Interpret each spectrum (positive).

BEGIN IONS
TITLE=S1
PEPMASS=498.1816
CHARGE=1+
69.0338 21 C4H5O+
85.0285 173 C4H5O2+
97.0284 65 C5H5O2+
125.0234 228
127.0391 62 C6H7O3+
145.0496 89 C6H9O4+
157.0497 999 C7H9O4+
158.0531 43
181.0493 28 C9H9O4+
223.0603 41 C11H11O5+
283.0811 30
END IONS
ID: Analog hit: Orcinol gentiobioside | Cc1cc(O)cc(OC2OC(COC3OC(CO)C(O)C(O)C3O)C(O)C(O)C2O)c1 | [M+NH4]+ | delta +31.9898 | +O2. Ion C19H32NO14+, neutral C19H28O14. Reads as two more oxygens. Treat the relationship as a lead only. Observed at 0.4 min.

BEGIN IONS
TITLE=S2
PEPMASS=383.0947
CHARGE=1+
72.8996 9
73.0286 97 C3H5O2+
78.9867 10
87.0444 16 C4H7O2+
89.0597 62 C4H9O2+
99.0442 11 C5H7O2+
133.0853 23 C6H13O3+
136.0775 11
185.0422 201 C6H10NaO5+
193.9839 10
221.0421 132 C9H10NaO5+
248.8548 9
252.0725 60
383.0949 999 C15H20NaO10+ (precursor)
END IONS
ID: Ion C15H20NaO10+, likely [M+Na]+ of C15H20O10; structure open. Confidence 0.97. Observed at 0.6 min.
Ranked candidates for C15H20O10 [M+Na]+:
- Benzoic acid + 1O, 2MeO, O-Hex, COc1cc(C(=O)OC2OC(CO)C(O)C(O)C2O)cc(OC)c1O 4%
- Glucosyringic acid, COc1cc(C(=O)O)cc(OC)c1OC1OC(CO)C(O)C(O)C1O 4%
- COc1cc(C(=O)OC2OC(CO)C(O)C(O)C2O)cc(O)c1OC 3%
- something else 89%

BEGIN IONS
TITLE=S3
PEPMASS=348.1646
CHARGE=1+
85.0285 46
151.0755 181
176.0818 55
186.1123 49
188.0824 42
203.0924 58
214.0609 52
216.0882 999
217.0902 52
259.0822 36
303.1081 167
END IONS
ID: No annotation. Observed at 0.5 min.

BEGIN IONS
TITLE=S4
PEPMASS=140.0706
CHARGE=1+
56.9652 119
67.0545 54 C5H7+ loss of C2H3NO2
81.0336 86 C5H5O+ loss of C2H5NO
93.0698 52
95.0492 103 C6H7O+ loss of CH3NO
95.0855 94
97.0648 134 C6H9O+ loss of HNCO
98.9753 40
109.0284 375 C6H5O2+ loss of CH5N
110.0124 40
116.9725 40
119.0178 59
122.0600 115 C7H8NO+ loss of H2O
140.0706 999 C7H10NO2+ (precursor)
END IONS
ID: Ion formula C7H10NO2+; adduct and structure open. Confidence 0.99. Observed at 0.4 min.
Ranked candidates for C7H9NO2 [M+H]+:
- Rolziracetam, O=C1CCC2CCC(=O)N12 8%
- 2-(methylamino)benzene-1,4-diol, CNc1cc(O)ccc1O 4%
- something else 88%

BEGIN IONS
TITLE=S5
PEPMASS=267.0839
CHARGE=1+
73.0287 936 C3H5O2+
89.0598 999 C4H9O2+
120.0807 84
133.0859 500 C6H13O3+
136.0618 336
147.0441 74 C9H7O2+
150.0773 88
152.0571 116
177.0546 389 C10H9O3+ loss of CH7NaO3
189.1023 99
207.0653 95 C11H11O4+ loss of H5NaO2
239.1493 150
249.1232 70
267.0835 357 C11H16NaO6+ (precursor)
END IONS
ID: Ion formula C11H16NaO6+; adduct and structure open. Another ion of the same compound would help confirm this. Confidence 0.97. Observed at 0.4 min.

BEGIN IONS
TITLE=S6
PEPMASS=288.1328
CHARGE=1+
91.0541 35 C7H7+
96.0681 59
109.0760 639 C6H9N2+
113.0597 40 C6H9O2+
123.0439 36 C7H7O2+
124.0867 46 C6H10N3+
126.1025 202 C6H12N3+
135.0439 38 C8H7O2+
153.0657 130 C7H9N2O2+
170.0924 193 C7H12N3O2+
242.1289 37 C14H16N3O+ loss of CH2O2
244.1443 117 C14H18N3O+ loss of CO2
270.1250 29 C15H16N3O2+ loss of H2O
288.1338 999 C15H18N3O3+ (precursor)
END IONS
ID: Ion formula C15H18N3O3+; adduct and structure open. Class: Carboxylic acids and derivatives. Confidence 1.00. Observed at 0.6 min.

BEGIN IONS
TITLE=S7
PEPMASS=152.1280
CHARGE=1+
56.9653 27
57.0340 27
59.0496 999 C3H7O+ loss of C3H11NO2
79.0543 33
89.0597 119 C4H9O2+ loss of C2H9NO
93.0698 34
95.0491 194
107.0490 39
107.0853 32
109.0649 40
111.0439 53
111.0804 110
117.0910 86 C6H13O2+ loss of H2O + NH3
125.0596 48
END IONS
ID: Ion C6H18NO3+, likely [M+NH4]+ of C6H14O3; structure open. Class: Organooxygen compounds. Confidence 0.99. Observed at 0.6 min.

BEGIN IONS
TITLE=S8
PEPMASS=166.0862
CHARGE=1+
84.9598 240
87.0441 34
102.9702 55
103.0541 32
107.0491 24
120.0808 999 C8H10N+ loss of CH2O2
120.9808 24
121.0841 40
131.0491 36
149.1073 48
166.0860 90 C9H12NO2+ (precursor)
END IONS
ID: Ion formula C9H12NO2+; adduct and structure open. Class: Carboxylic acids and derivatives. Confidence 1.00. Observed at 0.4 min.

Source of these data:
Source given for the study: environmental samples
Acquired on: Q Exactive
Preparation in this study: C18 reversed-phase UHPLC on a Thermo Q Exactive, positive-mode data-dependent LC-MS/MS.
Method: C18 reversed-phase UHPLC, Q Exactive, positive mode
Dataset: EMP 500 Metabolomics
